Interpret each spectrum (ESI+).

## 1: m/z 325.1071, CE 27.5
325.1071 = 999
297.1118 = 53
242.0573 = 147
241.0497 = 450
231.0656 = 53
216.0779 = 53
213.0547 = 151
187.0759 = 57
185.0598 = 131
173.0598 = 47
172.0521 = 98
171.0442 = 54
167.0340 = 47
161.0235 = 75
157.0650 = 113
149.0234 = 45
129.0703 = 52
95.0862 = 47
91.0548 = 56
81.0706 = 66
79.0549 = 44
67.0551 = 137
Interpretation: Precursor ion composition C19H17O5+; no structure assigned.
Annotated peaks: 67.0551 C5H7+; 79.0549 C6H7+; 81.0706 C6H9+; 91.0548 C7H7+; 95.0862 C7H11+; 129.0703 C10H9+; 149.0234 C8H5O3+; 157.0650 C11H9O+; 161.0235 C9H5O3+; 167.0340 C8H7O4+; 171.0442 C11H7O2+; 172.0521 C11H8O2+•; 173.0598 C11H9O2+; 185.0598 C12H9O2+; 187.0759 C12H11O2+; 213.0547 C13H9O3+; 216.0779 C13H12O3+•; 231.0656 C13H11O4+ (C6H6O lost); 241.0497 C14H9O4+ (C5H8O lost); 242.0573 C14H10O4+•; 297.1118 C18H17O4+ (CO lost); 325.1071 C19H17O5+ precursor

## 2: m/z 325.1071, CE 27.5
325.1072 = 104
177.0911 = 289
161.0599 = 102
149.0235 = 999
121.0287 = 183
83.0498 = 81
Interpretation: Ion formula probably C19H17O5+.
Annotated peaks: 83.0498 C5H7O+; 121.0287 C7H5O2+; 149.0235 C8H5O3+; 161.0599 C10H9O2+; 177.0911 C11H13O2+; 325.1072 C19H17O5+ precursor

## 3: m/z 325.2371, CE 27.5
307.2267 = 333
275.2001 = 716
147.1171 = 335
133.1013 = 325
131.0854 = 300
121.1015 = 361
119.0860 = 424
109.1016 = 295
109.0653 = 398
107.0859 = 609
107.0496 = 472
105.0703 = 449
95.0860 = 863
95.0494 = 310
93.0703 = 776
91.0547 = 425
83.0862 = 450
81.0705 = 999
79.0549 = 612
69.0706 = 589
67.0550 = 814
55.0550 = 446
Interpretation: Ion formula C19H33O4+; adduct and structure open.
Annotated peaks: 55.0550 C4H7+; 67.0550 C5H7+; 69.0706 C5H9+; 79.0549 C6H7+; 81.0705 C6H9+; 83.0862 C6H11+; 91.0547 C7H7+; 93.0703 C7H9+; 95.0494 C6H7O+; 95.0860 C7H11+; 105.0703 C8H9+; 107.0496 C7H7O+; 107.0859 C8H11+; 109.0653 C7H9O+; 109.1016 C8H13+; 119.0860 C9H11+; 121.1015 C9H13+; 131.0854 C10H11+; 133.1013 C10H13+; 147.1171 C11H15+; 275.2001 C18H27O2+ (CH6O2 lost); 307.2267 C19H31O3+ (H2O lost)

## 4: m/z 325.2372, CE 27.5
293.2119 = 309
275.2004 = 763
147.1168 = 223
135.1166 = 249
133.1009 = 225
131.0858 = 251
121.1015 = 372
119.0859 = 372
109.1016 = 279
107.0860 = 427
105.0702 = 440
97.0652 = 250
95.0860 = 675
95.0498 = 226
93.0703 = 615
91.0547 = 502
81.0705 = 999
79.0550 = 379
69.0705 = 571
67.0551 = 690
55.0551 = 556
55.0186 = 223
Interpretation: Ion formula C19H33O4+; adduct and structure open.
Annotated peaks: 55.0186 C3H3O+; 55.0551 C4H7+; 67.0551 C5H7+; 69.0705 C5H9+; 79.0550 C6H7+; 81.0705 C6H9+; 91.0547 C7H7+; 93.0703 C7H9+; 95.0498 C6H7O+; 95.0860 C7H11+; 97.0652 C6H9O+; 105.0702 C8H9+; 107.0860 C8H11+; 109.1016 C8H13+; 119.0859 C9H11+; 121.1015 C9H13+; 131.0858 C10H11+; 133.1009 C10H13+; 135.1166 C10H15+; 147.1168 C11H15+; 275.2004 C18H27O2+ (CH6O2 lost); 293.2119 C18H29O3+ (CH4O lost)

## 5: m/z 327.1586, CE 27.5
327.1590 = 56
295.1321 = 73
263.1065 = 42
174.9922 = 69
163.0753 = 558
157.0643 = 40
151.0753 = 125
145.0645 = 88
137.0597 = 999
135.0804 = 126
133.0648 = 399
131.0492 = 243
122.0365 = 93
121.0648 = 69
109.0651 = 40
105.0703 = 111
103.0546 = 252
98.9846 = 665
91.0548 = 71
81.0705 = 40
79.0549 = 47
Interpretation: Ion formula C20H23O4+; adduct and structure open.
Candidates, with the chance of each: Secoisolariciresinol, COc1cc(CC(CO)C(CO)Cc2ccc(O)c(OC)c2)ccc1O as [M+H-2H2O]+: 0.30; COc1ccc2c(c1)CC(C1COc3ccc(OC)cc3C1)CO2 as [M+H]+: 0.03; none of these: 0.67
Annotated peaks: 79.0549 C6H7+; 81.0705 C6H9+; 91.0548 C7H7+; 103.0546 C8H7+; 105.0703 C8H9+; 109.0651 C7H9O+; 121.0648 C8H9O+; 131.0492 C9H7O+; 133.0648 C9H9O+; 135.0804 C9H11O+; 137.0597 C8H9O2+; 145.0645 C10H9O+; 151.0753 C9H11O2+; 157.0643 C11H9O+; 163.0753 C10H11O2+; 263.1065 C18H15O2+ (C2H8O2 lost); 327.1590 C20H23O4+ precursor

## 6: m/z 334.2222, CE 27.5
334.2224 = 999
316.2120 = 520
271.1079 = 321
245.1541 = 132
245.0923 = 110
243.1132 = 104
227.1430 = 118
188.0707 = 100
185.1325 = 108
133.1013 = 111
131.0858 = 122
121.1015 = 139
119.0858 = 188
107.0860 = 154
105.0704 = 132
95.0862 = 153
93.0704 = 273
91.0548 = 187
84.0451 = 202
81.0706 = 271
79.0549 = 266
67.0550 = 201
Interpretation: C16H32NO6+; most likely C16H31NO6 as [M+H]+. No structure assigned.
Annotated peaks: 67.0550 C5H7+; 79.0549 C6H7+; 81.0706 C6H9+; 84.0451 C4H6NO+; 91.0548 C7H7+; 93.0704 C7H9+; 95.0862 C7H11+; 105.0704 C8H9+; 107.0860 C8H11+; 119.0858 C9H11+; 121.1015 C9H13+; 131.0858 C10H11+; 133.1013 C10H13+; 185.1325 C14H17+; 245.1541 C16H21O2+ (H11NO4 lost); 316.2120 C16H30NO5+ (H2O lost); 334.2224 C16H32NO6+ precursor

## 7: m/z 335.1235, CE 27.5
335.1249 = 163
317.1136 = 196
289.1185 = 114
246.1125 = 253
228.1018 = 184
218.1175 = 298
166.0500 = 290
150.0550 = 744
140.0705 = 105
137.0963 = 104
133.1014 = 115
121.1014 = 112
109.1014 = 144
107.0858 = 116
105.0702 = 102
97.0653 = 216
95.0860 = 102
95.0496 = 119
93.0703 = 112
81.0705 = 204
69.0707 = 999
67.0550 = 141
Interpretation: Ion formula C16H19N2O6+; adduct and structure open.
Annotated peaks: 67.0550 C5H7+; 69.0707 C5H9+; 81.0705 C6H9+; 93.0703 C7H9+; 95.0496 C6H7O+; 95.0860 C7H11+; 97.0653 C6H9O+; 105.0702 C8H9+; 107.0858 C8H11+; 109.1014 C8H13+; 121.1014 C9H13+; 133.1014 C10H13+; 137.0963 C9H13O+; 140.0705 C7H10NO2+; 150.0550 C8H8NO2+; 166.0500 C8H8NO3+; 218.1175 C13H16NO2+; 228.1018 C14H14NO2+; 246.1125 C14H16NO3+ (C2H3NO3 lost); 289.1185 C15H17N2O4+ (CH2O2 lost); 317.1136 C16H17N2O5+ (H2O lost); 335.1249 C16H19N2O6+ precursor

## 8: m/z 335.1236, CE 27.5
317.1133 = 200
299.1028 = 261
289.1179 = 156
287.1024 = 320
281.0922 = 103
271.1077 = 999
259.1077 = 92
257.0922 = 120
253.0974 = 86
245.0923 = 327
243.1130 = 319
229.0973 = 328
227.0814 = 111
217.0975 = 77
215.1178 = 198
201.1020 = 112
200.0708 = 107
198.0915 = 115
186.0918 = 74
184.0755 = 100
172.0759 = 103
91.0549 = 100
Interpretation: C16H19N2O6+; most likely C16H18N2O6 as [M+H]+. No structure assigned.
Annotated peaks: 91.0549 C7H7+; 172.0759 C11H10NO+; 184.0755 C12H10NO+; 186.0918 C12H12NO+; 198.0915 C13H12NO+; 200.0708 C12H10NO2+; 201.1020 C12H13N2O+; 215.1178 C13H15N2O+; 217.0975 C12H13N2O2+; 227.0814 C13H11N2O2+; 229.0973 C13H13N2O2+; 243.1130 C14H15N2O2+ (C2H4O4 lost); 245.0923 C13H13N2O3+ (C3H6O3 lost); 253.0974 C15H13N2O2+ (CH6O4 lost); 257.0922 C14H13N2O3+ (C2H6O3 lost); 259.1077 C14H15N2O3+ (C2H4O3 lost); 271.1077 C15H15N2O3+ (CH2O2 + H2O lost); 281.0922 C16H13N2O3+ (3 H2O lost); 287.1024 C15H15N2O4+ (CH4O2 lost); 289.1179 C15H17N2O4+ (CH2O2 lost); 299.1028 C16H15N2O4+ (2 H2O lost); 317.1133 C16H17N2O5+ (H2O lost)

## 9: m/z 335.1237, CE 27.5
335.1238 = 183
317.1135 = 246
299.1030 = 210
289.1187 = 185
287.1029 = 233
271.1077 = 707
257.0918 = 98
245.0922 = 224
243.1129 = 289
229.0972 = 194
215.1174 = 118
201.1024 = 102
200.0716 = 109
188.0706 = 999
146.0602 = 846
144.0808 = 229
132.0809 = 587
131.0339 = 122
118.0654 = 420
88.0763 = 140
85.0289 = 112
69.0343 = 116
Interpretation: Ion C16H19N2O6+; neutral C16H18N2O6, RDBE 9; structure open.
Annotated peaks: 69.0343 C4H5O+; 85.0289 C4H5O2+; 88.0763 C4H10NO+; 118.0654 C8H8N+; 131.0339 C5H7O4+; 132.0809 C9H10N+; 144.0808 C10H10N+; 146.0602 C9H8NO+; 188.0706 C11H10NO2+; 200.0716 C12H10NO2+; 201.1024 C12H13N2O+; 215.1174 C13H15N2O+; 229.0972 C13H13N2O2+; 243.1129 C14H15N2O2+ (C2H4O4 lost); 245.0922 C13H13N2O3+ (C3H6O3 lost); 257.0918 C14H13N2O3+ (C2H6O3 lost); 271.1077 C15H15N2O3+ (CH2O2 + H2O lost); 287.1029 C15H15N2O4+ (CH4O2 lost); 289.1187 C15H17N2O4+ (CH2O2 lost); 299.1030 C16H15N2O4+ (2 H2O lost); 317.1135 C16H17N2O5+ (H2O lost); 335.1238 C16H19N2O6+ precursor

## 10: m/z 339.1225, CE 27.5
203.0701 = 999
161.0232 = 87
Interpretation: Ion formula C20H19O5+; adduct and structure open.
Annotated peaks: 161.0232 C9H5O3+; 203.0701 C12H11O3+

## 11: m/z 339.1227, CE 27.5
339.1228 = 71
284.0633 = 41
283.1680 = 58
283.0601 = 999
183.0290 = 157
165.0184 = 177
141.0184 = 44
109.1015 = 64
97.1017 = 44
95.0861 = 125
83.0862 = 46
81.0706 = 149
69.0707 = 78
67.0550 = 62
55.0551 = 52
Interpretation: C20H19O5+; most likely C20H18O5 as [M+H]+. No structure assigned.
Candidates for C20H18O5 [M+H]+, with the chance of each: Wighteone, CC(C)=CCc1c(O)cc2occ(-c3ccc(O)cc3)c(=O)c2c1O: 0.06; 6-Prenylapigenin, CC(C)=CCc1c(O)cc2oc(-c3ccc(O)cc3)cc(=O)c2c1O: 0.06; none of these: 0.88
Annotated peaks: 55.0551 C4H7+; 67.0550 C5H7+; 69.0707 C5H9+; 81.0706 C6H9+; 83.0862 C6H11+; 95.0861 C7H11+; 109.1015 C8H13+; 141.0184 C6H5O4+; 165.0184 C8H5O4+; 183.0290 C8H7O5+; 283.0601 C16H11O5+ (C4H8 lost); 339.1228 C20H19O5+ precursor

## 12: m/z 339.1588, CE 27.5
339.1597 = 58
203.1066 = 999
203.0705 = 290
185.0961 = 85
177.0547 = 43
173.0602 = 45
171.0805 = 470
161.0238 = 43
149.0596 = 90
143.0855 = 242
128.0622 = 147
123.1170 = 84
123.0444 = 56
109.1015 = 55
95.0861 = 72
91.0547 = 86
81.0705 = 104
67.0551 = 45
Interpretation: Ion formula C21H23O4+; adduct and structure open.
Annotated peaks: 67.0551 C5H7+; 81.0705 C6H9+; 91.0547 C7H7+; 95.0861 C7H11+; 109.1015 C8H13+; 123.0444 C7H7O2+; 123.1170 C9H15+; 128.0622 C10H8+•; 143.0855 C11H11+; 149.0596 C9H9O2+; 161.0238 C9H5O3+; 171.0805 C12H11O+; 173.0602 C11H9O2+; 177.0547 C10H9O3+; 185.0961 C13H13O+; 203.0705 C12H11O3+; 203.1066 C13H15O2+; 339.1597 C21H23O4+ precursor

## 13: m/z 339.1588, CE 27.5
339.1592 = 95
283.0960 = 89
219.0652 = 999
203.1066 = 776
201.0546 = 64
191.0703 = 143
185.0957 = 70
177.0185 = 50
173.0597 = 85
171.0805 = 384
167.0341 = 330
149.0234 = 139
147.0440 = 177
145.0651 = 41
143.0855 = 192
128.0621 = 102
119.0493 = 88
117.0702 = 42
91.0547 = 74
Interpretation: Ion formula C21H23O4+; adduct and structure open.
Annotated peaks: 91.0547 C7H7+; 117.0702 C9H9+; 119.0493 C8H7O+; 128.0621 C10H8+•; 143.0855 C11H11+; 145.0651 C10H9O+; 147.0440 C9H7O2+; 149.0234 C8H5O3+; 167.0341 C8H7O4+; 171.0805 C12H11O+; 173.0597 C11H9O2+; 177.0185 C9H5O4+; 185.0957 C13H13O+; 191.0703 C11H11O3+; 201.0546 C12H9O3+; 203.1066 C13H15O2+; 219.0652 C12H11O4+; 283.0960 C17H15O4+ (C4H8 lost); 339.1592 C21H23O4+ precursor

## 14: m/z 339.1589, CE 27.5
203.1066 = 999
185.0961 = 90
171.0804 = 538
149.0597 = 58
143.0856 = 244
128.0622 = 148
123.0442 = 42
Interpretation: Ion formula C21H23O4+; adduct and structure open.
Annotated peaks: 123.0442 C7H7O2+; 128.0622 C10H8+•; 143.0856 C11H11+; 149.0597 C9H9O2+; 171.0804 C12H11O+; 185.0961 C13H13O+; 203.1066 C13H15O2+

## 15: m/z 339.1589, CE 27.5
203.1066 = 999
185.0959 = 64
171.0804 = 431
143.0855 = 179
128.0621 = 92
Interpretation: Ion formula C21H23O4+; adduct and structure open.
Annotated peaks: 143.0855 C11H11+; 171.0804 C12H11O+; 185.0959 C13H13O+; 203.1066 C13H15O2+

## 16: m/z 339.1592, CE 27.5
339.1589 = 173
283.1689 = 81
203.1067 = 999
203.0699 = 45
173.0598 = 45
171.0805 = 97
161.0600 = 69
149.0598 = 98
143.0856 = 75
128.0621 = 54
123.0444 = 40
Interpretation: Ion formula C21H23O4+; adduct and structure open.
Annotated peaks: 123.0444 C7H7O2+; 143.0856 C11H11+; 149.0598 C9H9O2+; 161.0600 C10H9O2+; 171.0805 C12H11O+; 173.0598 C11H9O2+; 203.0699 C12H11O3+; 203.1067 C13H15O2+; 283.1689 C19H23O2+ (C2O2 lost); 339.1589 C21H23O4+ precursor

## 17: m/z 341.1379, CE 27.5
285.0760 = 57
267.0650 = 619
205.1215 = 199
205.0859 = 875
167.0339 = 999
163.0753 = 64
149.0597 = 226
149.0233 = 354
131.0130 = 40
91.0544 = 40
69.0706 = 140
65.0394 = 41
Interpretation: Ion formula C20H21O5+; adduct and structure open.
Annotated peaks: 65.0394 C5H5+; 69.0706 C5H9+; 91.0544 C7H7+; 149.0233 C8H5O3+; 149.0597 C9H9O2+; 163.0753 C10H11O2+; 167.0339 C8H7O4+; 205.0859 C12H13O3+; 267.0650 C16H11O4+ (C4H10O lost); 285.0760 C16H13O5+ (C4H8 lost)

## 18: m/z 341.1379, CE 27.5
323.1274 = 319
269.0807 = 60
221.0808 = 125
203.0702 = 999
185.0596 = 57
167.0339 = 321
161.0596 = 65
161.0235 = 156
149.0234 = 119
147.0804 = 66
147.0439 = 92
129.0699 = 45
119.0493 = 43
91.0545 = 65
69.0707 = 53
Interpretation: Ion formula C20H21O5+; adduct and structure open.
Annotated peaks: 69.0707 C5H9+; 91.0545 C7H7+; 119.0493 C8H7O+; 129.0699 C10H9+; 147.0439 C9H7O2+; 147.0804 C10H11O+; 149.0234 C8H5O3+; 161.0235 C9H5O3+; 161.0596 C10H9O2+; 167.0339 C8H7O4+; 185.0596 C12H9O2+; 203.0702 C12H11O3+; 221.0808 C12H13O4+; 269.0807 C16H13O4+ (C4H8O lost); 323.1274 C20H19O4+ (H2O lost)

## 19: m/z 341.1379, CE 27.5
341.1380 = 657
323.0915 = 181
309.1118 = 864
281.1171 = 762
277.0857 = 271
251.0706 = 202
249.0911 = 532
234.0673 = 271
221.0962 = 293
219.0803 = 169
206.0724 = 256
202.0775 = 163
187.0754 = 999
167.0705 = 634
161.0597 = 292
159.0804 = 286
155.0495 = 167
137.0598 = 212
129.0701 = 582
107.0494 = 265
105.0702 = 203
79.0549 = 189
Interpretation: Ion formula C20H21O5+; adduct and structure open.
Annotated peaks: 79.0549 C6H7+; 105.0702 C8H9+; 107.0494 C7H7O+; 129.0701 C10H9+; 137.0598 C8H9O2+; 155.0495 C11H7O+; 159.0804 C11H11O+; 161.0597 C10H9O2+; 167.0705 C9H11O3+; 187.0754 C12H11O2+; 202.0775 C16H10+•; 206.0724 C15H10O+•; 219.0803 C16H11O+; 221.0962 C16H13O+; 234.0673 C16H10O2+•; 249.0911 C17H13O2+ (C3H8O3 lost); 251.0706 C16H11O3+ (C4H10O2 lost); 277.0857 C18H13O3+ (C2H8O2 lost); 281.1171 C18H17O3+ (C2H4O2 lost); 309.1118 C19H17O4+ (CH4O lost); 341.1380 C20H21O5+ precursor

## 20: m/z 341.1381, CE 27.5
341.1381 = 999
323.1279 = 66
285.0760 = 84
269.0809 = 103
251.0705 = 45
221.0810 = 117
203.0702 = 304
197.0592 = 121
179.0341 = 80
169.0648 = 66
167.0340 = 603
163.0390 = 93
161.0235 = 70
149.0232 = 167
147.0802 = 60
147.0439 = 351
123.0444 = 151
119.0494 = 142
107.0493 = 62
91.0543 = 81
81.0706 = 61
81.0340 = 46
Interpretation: Ion formula C20H21O5+; adduct and structure open.
Annotated peaks: 81.0340 C5H5O+; 81.0706 C6H9+; 91.0543 C7H7+; 107.0493 C7H7O+; 119.0494 C8H7O+; 123.0444 C7H7O2+; 147.0439 C9H7O2+; 147.0802 C10H11O+; 149.0232 C8H5O3+; 161.0235 C9H5O3+; 163.0390 C9H7O3+; 167.0340 C8H7O4+; 169.0648 C12H9O+; 179.0341 C9H7O4+; 197.0592 C13H9O2+; 203.0702 C12H11O3+; 221.0810 C12H13O4+; 251.0705 C16H11O3+ (C4H10O2 lost); 269.0809 C16H13O4+ (C4H8O lost); 285.0760 C16H13O5+ (C4H8 lost); 323.1279 C20H19O4+ (H2O lost); 341.1381 C20H21O5+ precursor

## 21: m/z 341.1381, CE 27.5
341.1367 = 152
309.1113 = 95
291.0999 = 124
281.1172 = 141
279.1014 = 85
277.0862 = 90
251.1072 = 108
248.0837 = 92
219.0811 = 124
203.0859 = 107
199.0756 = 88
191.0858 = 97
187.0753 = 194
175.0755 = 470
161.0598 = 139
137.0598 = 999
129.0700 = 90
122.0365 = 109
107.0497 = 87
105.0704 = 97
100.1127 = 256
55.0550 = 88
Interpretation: Ion formula C20H21O5+; adduct and structure open.
Annotated peaks: 55.0550 C4H7+; 105.0704 C8H9+; 107.0497 C7H7O+; 122.0365 C7H6O2+•; 129.0700 C10H9+; 137.0598 C8H9O2+; 161.0598 C10H9O2+; 175.0755 C11H11O2+; 187.0753 C12H11O2+; 191.0858 C15H11+; 199.0756 C13H11O2+; 203.0859 C16H11+; 219.0811 C16H11O+; 251.1072 C17H15O2+ (C3H6O3 lost); 277.0862 C18H13O3+ (C2H8O2 lost); 279.1014 C18H15O3+ (C2H6O2 lost); 281.1172 C18H17O3+ (C2H4O2 lost); 341.1367 C20H21O5+ precursor

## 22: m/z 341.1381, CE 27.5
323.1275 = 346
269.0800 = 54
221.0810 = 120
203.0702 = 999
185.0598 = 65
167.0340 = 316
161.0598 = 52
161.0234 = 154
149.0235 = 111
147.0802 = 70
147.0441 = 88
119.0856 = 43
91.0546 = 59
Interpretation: Ion formula C20H21O5+; adduct and structure open.
Annotated peaks: 91.0546 C7H7+; 119.0856 C9H11+; 147.0441 C9H7O2+; 147.0802 C10H11O+; 149.0235 C8H5O3+; 161.0234 C9H5O3+; 161.0598 C10H9O2+; 167.0340 C8H7O4+; 185.0598 C12H9O2+; 203.0702 C12H11O3+; 221.0810 C12H13O4+; 323.1275 C20H19O4+ (H2O lost)

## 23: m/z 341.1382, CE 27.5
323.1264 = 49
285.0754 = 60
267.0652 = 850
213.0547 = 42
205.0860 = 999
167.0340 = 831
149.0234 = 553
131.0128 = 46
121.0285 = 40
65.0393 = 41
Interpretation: Ion formula C20H21O5+; adduct and structure open.
Annotated peaks: 65.0393 C5H5+; 121.0285 C7H5O2+; 149.0234 C8H5O3+; 167.0340 C8H7O4+; 205.0860 C12H13O3+; 213.0547 C13H9O3+; 267.0652 C16H11O4+ (C4H10O lost); 285.0754 C16H13O5+ (C4H8 lost)

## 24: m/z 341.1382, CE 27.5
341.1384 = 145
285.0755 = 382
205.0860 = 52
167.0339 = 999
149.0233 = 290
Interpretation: Ion formula C20H21O5+; adduct and structure open.
Annotated peaks: 149.0233 C8H5O3+; 167.0339 C8H7O4+; 205.0860 C12H13O3+; 285.0755 C16H13O5+ (C4H8 lost); 341.1384 C20H21O5+ precursor

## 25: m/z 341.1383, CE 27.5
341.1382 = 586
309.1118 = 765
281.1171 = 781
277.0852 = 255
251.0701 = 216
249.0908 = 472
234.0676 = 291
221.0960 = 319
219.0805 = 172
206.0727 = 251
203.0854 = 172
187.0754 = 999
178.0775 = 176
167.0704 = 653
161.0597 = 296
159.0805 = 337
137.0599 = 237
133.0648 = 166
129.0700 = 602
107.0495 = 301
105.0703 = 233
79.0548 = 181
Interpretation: Ion formula C20H21O5+; adduct and structure open.
Annotated peaks: 79.0548 C6H7+; 105.0703 C8H9+; 107.0495 C7H7O+; 129.0700 C10H9+; 133.0648 C9H9O+; 137.0599 C8H9O2+; 159.0805 C11H11O+; 161.0597 C10H9O2+; 167.0704 C9H11O3+; 178.0775 C14H10+•; 187.0754 C12H11O2+; 203.0854 C16H11+; 206.0727 C15H10O+•; 219.0805 C16H11O+; 221.0960 C16H13O+; 234.0676 C16H10O2+•; 249.0908 C17H13O2+ (C3H8O3 lost); 251.0701 C16H11O3+ (C4H10O2 lost); 281.1171 C18H17O3+ (C2H4O2 lost); 309.1118 C19H17O4+ (CH4O lost); 341.1382 C20H21O5+ precursor

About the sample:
Organism listed for the study: Morus alba
Mass spectrometer: Q Exactive
Project: Reference metabolome of Morus alba, several tissues, redundant spectra removed
